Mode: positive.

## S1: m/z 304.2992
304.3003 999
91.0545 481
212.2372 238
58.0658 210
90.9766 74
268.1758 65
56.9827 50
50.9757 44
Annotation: Benzododecinium, CCCCCCCCCCCC[N+](C)(C)Cc1ccccc1 or a close isomer (C21H38N, [M]+). Class: Benzene and substituted derivatives. RT 375 s.
Structure candidates for C21H38N [M]+, most likely first: Benzododecinium, CCCCCCCCCCCC[N+](C)(C)Cc1ccccc1 0.95; none of these 0.05
Assigned peaks: 304.3003: C21H38N+ precursor; 212.2372: C14H30N+ loss of C7H8; 91.0545: C7H7+; 58.0658: C3H8N+

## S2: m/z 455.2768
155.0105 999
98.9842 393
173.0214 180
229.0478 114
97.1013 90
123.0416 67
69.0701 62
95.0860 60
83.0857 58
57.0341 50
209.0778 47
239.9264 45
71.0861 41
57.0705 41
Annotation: The ion is C21H44O8P+. Class: Glycerophospholipids. RT 376 s.
Assigned peaks: 229.0478: C6H14O7P+; 173.0214: C3H10O6P+; 155.0105: C3H8O5P+; 98.9842: H4O4P+; 97.1013: C7H13+; 95.0860: C7H11+; 83.0857: C6H11+; 71.0861: C5H11+; 69.0701: C5H9+; 57.0705: C4H9+; 57.0341: C3H5O+

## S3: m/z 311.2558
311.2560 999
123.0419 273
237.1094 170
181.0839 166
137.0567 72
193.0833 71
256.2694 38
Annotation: Unassigned. RT 380 s.

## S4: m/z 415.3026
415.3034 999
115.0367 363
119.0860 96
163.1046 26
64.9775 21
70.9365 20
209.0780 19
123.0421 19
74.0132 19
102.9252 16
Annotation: Unknown. RT 380 s.

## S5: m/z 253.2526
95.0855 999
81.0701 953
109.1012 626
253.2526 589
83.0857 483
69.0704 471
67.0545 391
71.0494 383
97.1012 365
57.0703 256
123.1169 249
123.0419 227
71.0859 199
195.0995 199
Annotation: The ion is C17H33O+. RT 381 s.
Assigned peaks: 253.2526: C17H33O+ precursor; 123.1169: C9H15+; 109.1012: C8H13+; 97.1012: C7H13+; 95.0855: C7H11+; 83.0857: C6H11+; 81.0701: C6H9+; 71.0859: C5H11+; 71.0494: C4H7O+; 69.0704: C5H9+; 67.0545: C5H7+; 57.0703: C4H9+

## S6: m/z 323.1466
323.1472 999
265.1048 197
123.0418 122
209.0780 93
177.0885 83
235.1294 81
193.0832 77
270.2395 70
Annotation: Ion C15H24NaO6+, likely [M+Na]+ of C15H24O6; structure open. RT 385 s.
Assigned peaks: 323.1472: C15H24NaO6+ precursor; 265.1048: C12H18NaO5+ loss of C3H6O; 209.0780: C9H14NaO4+; 193.0832: C9H14NaO3+; 177.0885: C9H14NaO2+; 123.0418: C5H8NaO2+

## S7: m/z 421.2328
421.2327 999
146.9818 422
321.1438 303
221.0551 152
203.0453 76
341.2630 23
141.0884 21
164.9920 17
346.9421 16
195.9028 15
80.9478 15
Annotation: Ion C18H39NaO7P+, likely [M+Na]+ of C18H39O7P; structure open. Class: Organic phosphoric acids and derivatives. RT 389 s.
Structure candidates for C18H39O7P [M+Na]+, most likely first: Tri(butoxyethyl)phosphate, CCCCOCCOP(=O)(OCCOCCCC)OCCOCCCC 0.17; none of these 0.83
Assigned peaks: 421.2327: C18H39NaO7P+ precursor; 321.1438: C12H27NaO6P+; 221.0551: C6H15NaO5P+; 203.0453: C6H13NaO4P+; 146.9818: C2H5NaO4P+; 141.0884: C6H14NaO2+

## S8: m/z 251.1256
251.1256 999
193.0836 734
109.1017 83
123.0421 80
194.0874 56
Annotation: The ion is C12H20NaO4+. RT 394 s.
Assigned peaks: 251.1256: C12H20NaO4+ precursor; 193.0836: C9H14NaO3+ loss of C3H6O; 123.0421: C5H8NaO2+; 109.1017: C8H13+

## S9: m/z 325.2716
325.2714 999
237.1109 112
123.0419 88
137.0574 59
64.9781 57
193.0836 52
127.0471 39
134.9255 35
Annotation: Not annotated. RT 399 s.

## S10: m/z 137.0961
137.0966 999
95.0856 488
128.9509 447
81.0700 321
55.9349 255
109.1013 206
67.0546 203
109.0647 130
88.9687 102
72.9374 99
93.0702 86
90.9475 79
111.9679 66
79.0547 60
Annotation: The ion is C9H13O+. RT 400 s.
Assigned peaks: 137.0966: C9H13O+ precursor; 109.1013: C8H13+ loss of CO; 109.0647: C7H9O+ loss of C2H4; 95.0856: C7H11+ loss of C2H2O; 93.0702: C7H9+ loss of C2H4O; 81.0700: C6H9+ loss of C3H4O; 79.0547: C6H7+ loss of C3H6O; 67.0546: C5H7+ loss of C4H6O

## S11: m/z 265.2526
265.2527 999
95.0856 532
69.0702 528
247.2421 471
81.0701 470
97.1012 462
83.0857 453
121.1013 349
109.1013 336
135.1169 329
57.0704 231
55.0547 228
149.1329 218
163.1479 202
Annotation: Lipid FA 18:1 (C18H34O2, [M+H-H2O]+), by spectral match. Compound class: fatty acid. RT 406 s.
Assigned peaks: 265.2527: C18H33O+ precursor; 247.2421: C18H31+ loss of H2O; 163.1479: C12H19+; 149.1329: C11H17+; 135.1169: C10H15+; 121.1013: C9H13+; 109.1013: C8H13+; 97.1012: C7H13+; 95.0856: C7H11+; 83.0857: C6H11+; 81.0701: C6H9+; 69.0702: C5H9+; 57.0704: C4H9+; 55.0547: C4H7+

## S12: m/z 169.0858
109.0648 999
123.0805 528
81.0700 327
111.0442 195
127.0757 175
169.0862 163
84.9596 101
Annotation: Ion C9H13O3+, likely [M+H]+ of C9H12O3; structure open. RT 411 s.
Structure candidates for C9H12O3 [M+H]+, most likely first: 3-methyl-2-(3-oxobutyl)-2H-furan-5-one, CC(=O)CCC1OC(=O)C=C1C 0.18; 3,5-dimethyl-5-(2-oxopropyl)furan-2-one, CC(=O)CC1(C)C=C(C)C(=O)O1 0.14; CC(=O)CCC1=C(C)COC1=O (in silico) 0.07; CC(=O)CC1OC(=O)C(C)=C1C (in silico) 0.03; none of these 0.58
Assigned peaks: 169.0862: C9H13O3+ precursor; 127.0757: C7H11O2+ loss of C2H2O; 123.0805: C8H11O+ loss of CH2O2; 111.0442: C6H7O2+ loss of C3H6O; 109.0648: C7H9O+ loss of C2H4O2; 81.0700: C6H9+ loss of C3H4O3

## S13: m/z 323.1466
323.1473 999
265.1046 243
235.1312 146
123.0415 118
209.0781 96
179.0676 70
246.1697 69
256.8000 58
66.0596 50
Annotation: Ion C15H24NaO6+, likely [M+Na]+ of C15H24O6; structure open. RT 416 s.
Structure candidates for C15H24O6 [M+Na]+, most likely first: C=CCOC1C(C2COC(C)(C)O2)OC2OC(C)(C)OC21 0.06; C=CCC1(O)C(C2COC(C)(C)O2)OC2OC(C)(C)OC21 0.06; C=CC1(O)C2OC(C)(C)OC2OC1(C)C1COC(C)(C)O1 0.03; none of these 0.85
Assigned peaks: 323.1473: C15H24NaO6+ precursor; 265.1046: C12H18NaO5+ loss of C3H6O; 235.1312: C12H20NaO3+ loss of C3H4O3; 209.0781: C9H14NaO4+; 179.0676: C8H12NaO3+; 123.0415: C5H8NaO2+

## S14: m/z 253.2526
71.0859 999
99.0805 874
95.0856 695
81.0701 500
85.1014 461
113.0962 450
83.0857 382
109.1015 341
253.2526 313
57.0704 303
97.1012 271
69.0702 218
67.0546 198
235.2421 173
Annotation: The ion is C17H33O+. RT 420 s.
Assigned peaks: 253.2526: C17H33O+ precursor; 235.2421: C17H31+ loss of H2O; 113.0962: C7H13O+; 109.1015: C8H13+; 99.0805: C6H11O+; 97.1012: C7H13+; 95.0856: C7H11+; 85.1014: C6H13+; 83.0857: C6H11+; 81.0701: C6H9+; 71.0859: C5H11+; 69.0702: C5H9+; 67.0546: C5H7+; 57.0704: C4H9+

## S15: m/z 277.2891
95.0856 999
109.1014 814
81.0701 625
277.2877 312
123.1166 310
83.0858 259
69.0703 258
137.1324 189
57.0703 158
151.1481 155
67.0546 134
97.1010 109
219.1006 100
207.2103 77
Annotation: The ion is C20H37+. RT 427 s.
Structure candidates for C20H38O [M+H-H2O]+, most likely first: 3,11,15-trimethyl-7-methylidenehexadec-2-en-1-ol, C=C(CCCC(C)=CCO)CCCC(C)CCCC(C)C 0.07; 3,7,11,15-tetramethylhexadec-1-yn-3-ol, C#CC(C)(O)CCCC(C)CCCC(C)CCCC(C)C 0.04; 2,6,11,15-tetramethylhexadeca-2,6-dien-8-ol, CC(C)=CCCC(C)=CC(O)CCC(C)CCCC(C)C 0.04; none of these 0.85
Assigned peaks: 277.2877: C20H37+ precursor; 207.2103: C15H27+ loss of C5H10; 151.1481: C11H19+; 137.1324: C10H17+; 123.1166: C9H15+; 109.1014: C8H13+; 97.1010: C7H13+; 95.0856: C7H11+; 83.0858: C6H11+; 81.0701: C6H9+; 69.0703: C5H9+; 67.0546: C5H7+; 57.0703: C4H9+

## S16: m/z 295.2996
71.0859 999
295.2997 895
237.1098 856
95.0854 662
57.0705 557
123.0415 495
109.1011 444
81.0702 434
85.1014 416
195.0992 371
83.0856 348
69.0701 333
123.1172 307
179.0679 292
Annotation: The ion is C20H39O+. RT 427 s.
Assigned peaks: 295.2997: C20H39O+ precursor; 123.1172: C9H15+; 109.1011: C8H13+; 95.0854: C7H11+; 85.1014: C6H13+; 83.0856: C6H11+; 81.0702: C6H9+; 71.0859: C5H11+; 69.0701: C5H9+; 57.0705: C4H9+

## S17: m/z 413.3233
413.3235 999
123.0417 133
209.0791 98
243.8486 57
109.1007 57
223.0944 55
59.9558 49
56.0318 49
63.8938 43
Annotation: Not annotated. RT 471 s.

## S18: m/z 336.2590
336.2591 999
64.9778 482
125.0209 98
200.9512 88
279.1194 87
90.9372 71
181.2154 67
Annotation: No confident match or formula. RT 481 s.

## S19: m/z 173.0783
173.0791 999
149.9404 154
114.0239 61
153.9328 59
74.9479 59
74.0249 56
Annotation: Unassigned. RT 517 s.

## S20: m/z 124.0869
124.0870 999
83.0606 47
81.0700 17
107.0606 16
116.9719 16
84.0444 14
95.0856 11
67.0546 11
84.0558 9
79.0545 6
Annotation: The ion is C6H10N3+. Class: Diazines. RT 530 s.
Assigned peaks: 124.0870: C6H10N3+ precursor; 107.0606: C6H7N2+ loss of NH3; 84.0558: C3H6N3+ loss of C3H4; 83.0606: C4H7N2+ loss of C2H3N; 67.0546: C5H7+ loss of CH3N3

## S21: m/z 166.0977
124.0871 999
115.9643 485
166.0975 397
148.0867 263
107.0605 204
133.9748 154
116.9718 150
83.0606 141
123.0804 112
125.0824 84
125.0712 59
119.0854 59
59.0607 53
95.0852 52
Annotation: Ion C8H12N3O+, likely [M+H]+ of C8H11N3O; structure open. RT 532 s.
Assigned peaks: 166.0975: C8H12N3O+ precursor; 148.0867: C8H10N3+ loss of H2O; 125.0712: C6H9N2O+ loss of C2H3N; 124.0871: C6H10N3+ loss of C2H2O; 107.0605: C6H7N2+ loss of C2H5NO; 95.0852: C7H11+ loss of CHN3O; 83.0606: C4H7N2+ loss of C4H5NO; 59.0607: C2H7N2+

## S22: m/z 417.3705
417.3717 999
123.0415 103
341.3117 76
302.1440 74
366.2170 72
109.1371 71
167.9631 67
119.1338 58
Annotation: Not annotated. RT 535 s.

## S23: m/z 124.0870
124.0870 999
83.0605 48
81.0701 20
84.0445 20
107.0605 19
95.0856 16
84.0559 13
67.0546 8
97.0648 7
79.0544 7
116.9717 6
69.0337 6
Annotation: The ion is C6H10N3+. Class: Diazines. RT 560 s.
Assigned peaks: 124.0870: C6H10N3+ precursor; 107.0605: C6H7N2+ loss of NH3; 84.0559: C3H6N3+ loss of C3H4; 83.0605: C4H7N2+ loss of C2H3N; 67.0546: C5H7+ loss of CH3N3

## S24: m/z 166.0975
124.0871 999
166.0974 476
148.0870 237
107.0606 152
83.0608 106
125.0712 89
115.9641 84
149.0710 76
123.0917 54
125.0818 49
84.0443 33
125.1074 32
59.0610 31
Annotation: The ion is C8H12N3O+. RT 706 s.
Assigned peaks: 166.0974: C8H12N3O+ precursor; 149.0710: C8H9N2O+ loss of NH3; 148.0870: C8H10N3+ loss of H2O; 125.0712: C6H9N2O+ loss of C2H3N; 124.0871: C6H10N3+ loss of C2H2O; 123.0917: C7H11N2+ loss of HNCO; 107.0606: C6H7N2+ loss of C2H5NO; 83.0608: C4H7N2+ loss of C4H5NO

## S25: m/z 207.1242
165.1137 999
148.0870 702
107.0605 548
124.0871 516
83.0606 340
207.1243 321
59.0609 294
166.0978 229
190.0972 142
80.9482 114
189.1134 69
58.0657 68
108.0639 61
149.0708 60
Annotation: The ion is C10H15N4O+. RT 709 s.
Assigned peaks: 207.1243: C10H15N4O+ precursor; 190.0972: C10H12N3O+ loss of NH3; 189.1134: C10H13N4+ loss of H2O; 166.0978: C8H12N3O+ loss of C2H3N; 165.1137: C8H13N4+ loss of C2H2O; 149.0708: C8H9N2O+ loss of C2H6N2; 148.0870: C8H10N3+ loss of C2H5NO; 124.0871: C6H10N3+ loss of C4H5NO; 107.0605: C6H7N2+; 83.0606: C4H7N2+; 59.0609: C2H7N2+; 58.0657: C3H8N+

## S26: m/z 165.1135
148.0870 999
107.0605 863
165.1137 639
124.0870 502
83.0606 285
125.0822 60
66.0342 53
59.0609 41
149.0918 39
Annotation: The ion is C8H13N4+. RT 710 s.
Assigned peaks: 165.1137: C8H13N4+ precursor; 148.0870: C8H10N3+ loss of NH3; 125.0822: C5H9N4+ loss of C3H4; 124.0870: C6H10N3+ loss of C2H3N; 107.0605: C6H7N2+ loss of C2H6N2; 83.0606: C4H7N2+ loss of C4H6N2; 66.0342: C4H4N+ loss of C4H9N3; 59.0609: C2H7N2+

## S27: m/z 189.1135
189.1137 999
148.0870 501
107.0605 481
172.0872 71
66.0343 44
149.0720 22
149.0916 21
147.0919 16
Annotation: The ion is C10H13N4+. RT 710 s.
Assigned peaks: 189.1137: C10H13N4+ precursor; 172.0872: C10H10N3+ loss of NH3; 148.0870: C8H10N3+ loss of C2H3N; 107.0605: C6H7N2+ loss of C4H6N2; 66.0343: C4H4N+

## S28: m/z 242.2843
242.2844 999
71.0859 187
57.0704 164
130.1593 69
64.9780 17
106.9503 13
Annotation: The ion is C16H36N+. Class: Organonitrogen compounds. RT 711 s.
Assigned peaks: 242.2844: C16H36N+ precursor; 130.1593: C8H20N+; 71.0859: C5H11+; 57.0704: C4H9+

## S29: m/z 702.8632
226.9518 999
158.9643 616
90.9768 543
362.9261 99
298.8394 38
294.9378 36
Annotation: No annotation. RT 711 s.

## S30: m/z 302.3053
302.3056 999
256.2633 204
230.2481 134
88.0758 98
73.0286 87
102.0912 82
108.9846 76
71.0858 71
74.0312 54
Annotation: The ion is C18H40NO2+. RT 713 s.
Assigned peaks: 302.3056: C18H40NO2+ precursor; 256.2633: C16H34NO+ loss of C2H6O; 230.2481: C14H32NO+ loss of C4H8O; 73.0286: C3H5O2+; 71.0858: C5H11+

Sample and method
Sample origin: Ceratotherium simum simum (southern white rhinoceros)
Acquired on: Q Exactive
Sex: female
Method: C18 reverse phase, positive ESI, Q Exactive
Health: healthy
Latitude and longitude as deposited: 32.88 N, 117.23 W
Material: feces
Setting: zoo
Extract: methanol-water (1:1)
Dataset: SD Zoo - Rhino fecal samples 2019
